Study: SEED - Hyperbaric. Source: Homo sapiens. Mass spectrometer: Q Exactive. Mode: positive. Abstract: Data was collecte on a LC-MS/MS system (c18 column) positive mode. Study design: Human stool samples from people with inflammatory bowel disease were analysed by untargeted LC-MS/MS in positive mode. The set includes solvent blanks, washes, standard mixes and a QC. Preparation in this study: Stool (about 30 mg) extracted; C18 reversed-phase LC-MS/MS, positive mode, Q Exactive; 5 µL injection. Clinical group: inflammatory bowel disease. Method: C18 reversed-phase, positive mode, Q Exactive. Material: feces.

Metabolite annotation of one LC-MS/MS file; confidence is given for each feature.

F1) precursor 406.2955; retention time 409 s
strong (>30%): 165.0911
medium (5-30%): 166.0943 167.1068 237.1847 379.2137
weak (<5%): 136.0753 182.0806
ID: Ion C24H40NO4+, likely [M+NH4]+ of C24H36O4; structure open. Confidence 0.96.

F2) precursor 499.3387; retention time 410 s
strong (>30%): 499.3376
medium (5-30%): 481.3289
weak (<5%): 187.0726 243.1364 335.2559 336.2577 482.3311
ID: Ion C29H48NaO5+, likely [M+Na]+ of C29H48O5; structure open. Likely class: Prenol lipids. Confidence 0.97.
Ranked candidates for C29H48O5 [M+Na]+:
- CC1=C(C)C(=O)C(CCC(C)(O)CCCC(C)CCCC(C)CCCC(C)C(=O)O)=C(C)C1=O: 21%
- Cc1c(C)c2c(c(C)c1O)CCC(C)(CCCC(C)CCCC(C)(O)CCCC(C)C(=O)O)O2 (in silico): 9%
- other: 70%

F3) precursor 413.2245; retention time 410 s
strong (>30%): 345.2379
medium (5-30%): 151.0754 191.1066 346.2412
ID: Not annotated.

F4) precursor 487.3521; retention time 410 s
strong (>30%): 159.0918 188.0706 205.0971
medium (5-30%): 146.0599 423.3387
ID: Ion C29H47N2O4+, likely [M+H]+ of C29H46N2O4; structure open. Likely class: Carboxylic acids and derivatives. Confidence 1.00.
Ranked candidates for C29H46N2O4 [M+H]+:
- CCCCCCC(O)CCCCCCCCCCC(=O)NC(Cc1c[nH]c2ccccc12)C(=O)O (in silico): 9%
- CCCCCCCCCC(O)CCCCCCCC(=O)NC(Cc1c[nH]c2ccccc12)C(=O)O (in silico): 6%
- CCCCCCCC(O)CCCCCCCCCC(=O)NC(Cc1c[nH]c2ccccc12)C(=O)O (in silico): 5%
- other: 80%

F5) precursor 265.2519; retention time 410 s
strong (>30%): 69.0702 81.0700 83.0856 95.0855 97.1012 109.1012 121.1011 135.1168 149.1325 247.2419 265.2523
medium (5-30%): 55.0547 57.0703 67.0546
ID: The ion is C18H33O+. Confidence 1.00.

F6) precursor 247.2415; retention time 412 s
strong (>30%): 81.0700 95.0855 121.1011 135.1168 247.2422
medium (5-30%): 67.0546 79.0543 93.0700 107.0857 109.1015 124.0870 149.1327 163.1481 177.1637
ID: The ion is C18H31+. Confidence 1.00.

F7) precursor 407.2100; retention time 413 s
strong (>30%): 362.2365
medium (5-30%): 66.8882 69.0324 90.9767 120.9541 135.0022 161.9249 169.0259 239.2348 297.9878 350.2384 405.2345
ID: No annotation.

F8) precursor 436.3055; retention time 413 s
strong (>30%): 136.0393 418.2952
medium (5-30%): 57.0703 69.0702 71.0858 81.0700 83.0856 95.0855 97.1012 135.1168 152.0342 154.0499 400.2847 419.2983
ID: The ion is C25H42NO5+. Confidence 1.00.

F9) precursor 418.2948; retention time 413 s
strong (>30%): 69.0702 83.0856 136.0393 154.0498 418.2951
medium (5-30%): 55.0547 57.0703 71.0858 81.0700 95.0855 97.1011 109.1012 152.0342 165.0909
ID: The ion is C25H40NO4+. Confidence 1.00.

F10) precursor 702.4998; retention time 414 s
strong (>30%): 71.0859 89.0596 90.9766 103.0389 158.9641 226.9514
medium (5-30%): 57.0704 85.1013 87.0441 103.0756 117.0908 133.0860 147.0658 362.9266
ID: Ion C34H72NO13+, likely [M+NH4]+ of C34H68O13; structure open. Confidence 0.94.
Ranked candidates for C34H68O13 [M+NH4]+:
- CCCCCCCCCCCCOCCOCCOCCOCCOCCOCCOCCOCCOCCOCCOCC(=O)O: 53%
- other: 47%

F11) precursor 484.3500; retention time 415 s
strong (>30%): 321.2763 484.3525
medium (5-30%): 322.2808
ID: Unassigned.

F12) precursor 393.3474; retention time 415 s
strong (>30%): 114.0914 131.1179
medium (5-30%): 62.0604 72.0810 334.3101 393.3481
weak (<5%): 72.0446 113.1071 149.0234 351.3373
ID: Ion C24H45N2O2+, likely [M+H]+ of C24H44N2O2; structure open. Confidence 0.90.

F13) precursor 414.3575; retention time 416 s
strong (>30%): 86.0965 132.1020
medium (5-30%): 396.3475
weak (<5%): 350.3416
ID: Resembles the [M+H]+ spectrum of 3-hydroxyhexadecanoyl leucine (CCCCCCCCCCCCCC(O)CC(=O)NC(CC(C)C)C(=O)O, m/z 386.3265); the precursor differs by +C2H4. That gives C24H47NO4 ([M+H]+). Probably C2H4 more (chain two carbons longer, or two methyls); the site is not known.

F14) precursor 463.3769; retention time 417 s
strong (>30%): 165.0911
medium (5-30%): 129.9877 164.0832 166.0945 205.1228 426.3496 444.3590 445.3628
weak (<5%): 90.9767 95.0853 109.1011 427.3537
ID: Ion C29H51O4+, likely [M+H]+ of C29H50O4; structure open. Confidence 0.93.
Ranked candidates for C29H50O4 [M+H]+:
- Cc1c(C)c2c(c(C)c1O)CCC(C)(CCCC(C)CCCC(C)(O)CCCC(C)(C)O)O2: 30%
- CC1=C(C)C(=O)C(CCC(C)(O)CCCC(C)CCCC(C)CCCC(C)CO)=C(C)C1=O: 7%
- Cc1c(C)c2c(c(C)c1O)CCC(C)(CCCC(C)CC(O)CC(C)CCCC(C)(C)O)O2: 6%
- CC1=C(C)C(=O)C(CCC(C)(O)CCCC(C)CCCC(C)CCCC(C)(C)O)=C(C)C1=O: 5%
- Cc1c(C)c2c(c(C)c1O)CC(OO)C(C)(CCCC(C)CCCC(C)CCCC(C)C)O2: 4%
- other: 48%

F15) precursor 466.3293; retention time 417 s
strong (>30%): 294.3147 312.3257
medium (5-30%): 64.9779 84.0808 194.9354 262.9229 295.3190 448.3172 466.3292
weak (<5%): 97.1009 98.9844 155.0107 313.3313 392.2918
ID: Ion C23H49NO6P+, likely [M+H]+ of C23H48NO6P; structure open. Confidence 0.95.
Ranked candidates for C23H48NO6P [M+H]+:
- CCCCCCCCC=CCCCCCCCCNCCOP(=O)(O)OCC(O)CO (in silico): 9%
- other: 91%

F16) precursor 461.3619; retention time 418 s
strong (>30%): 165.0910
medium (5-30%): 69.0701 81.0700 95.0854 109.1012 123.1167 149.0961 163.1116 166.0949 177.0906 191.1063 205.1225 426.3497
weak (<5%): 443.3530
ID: The ion is C29H49O4+. Confidence 1.00.

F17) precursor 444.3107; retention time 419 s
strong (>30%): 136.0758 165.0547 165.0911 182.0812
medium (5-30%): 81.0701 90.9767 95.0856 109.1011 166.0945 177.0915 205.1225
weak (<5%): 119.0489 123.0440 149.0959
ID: FA 18:2 amide of tyrosine, C27H41NO4, [M+H]+ (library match).

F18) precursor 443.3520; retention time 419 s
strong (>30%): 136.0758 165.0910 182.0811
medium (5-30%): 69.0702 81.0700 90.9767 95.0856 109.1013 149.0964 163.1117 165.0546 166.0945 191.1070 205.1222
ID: The ion is C29H47O3+. Confidence 1.00.
Ranked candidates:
- 13'-carboxy-alpha-tocopherol, Cc1c(C)c2c(c(C)c1O)CCC(C)(CCCC(C)CCCC(C)CCCC(C)C(=O)O)O2 as [M+H-H2O]+: 17%
- CC(C)=CCCC(C)=CCCC(C)=CCCC(C)(O)CCc1c(C)c(O)c(C)c(C)c1O as [M+H]+: 6%
- CC(C=O)=CCCC(C)CCCC(C)CCCC1(C)CCc2c(C)c(O)c(C)c(C)c2O1 as [M+H]+ (in silico): 4%
- other: 73%

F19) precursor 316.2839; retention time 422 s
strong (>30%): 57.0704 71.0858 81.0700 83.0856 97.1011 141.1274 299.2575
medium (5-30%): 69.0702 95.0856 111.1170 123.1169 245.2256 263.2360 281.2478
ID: The ion is C18H38NO3+. Confidence 1.00.

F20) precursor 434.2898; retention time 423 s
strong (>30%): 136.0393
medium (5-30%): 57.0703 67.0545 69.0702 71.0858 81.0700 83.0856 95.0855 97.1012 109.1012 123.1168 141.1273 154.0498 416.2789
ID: The ion is C25H40NO5+. Confidence 1.00.
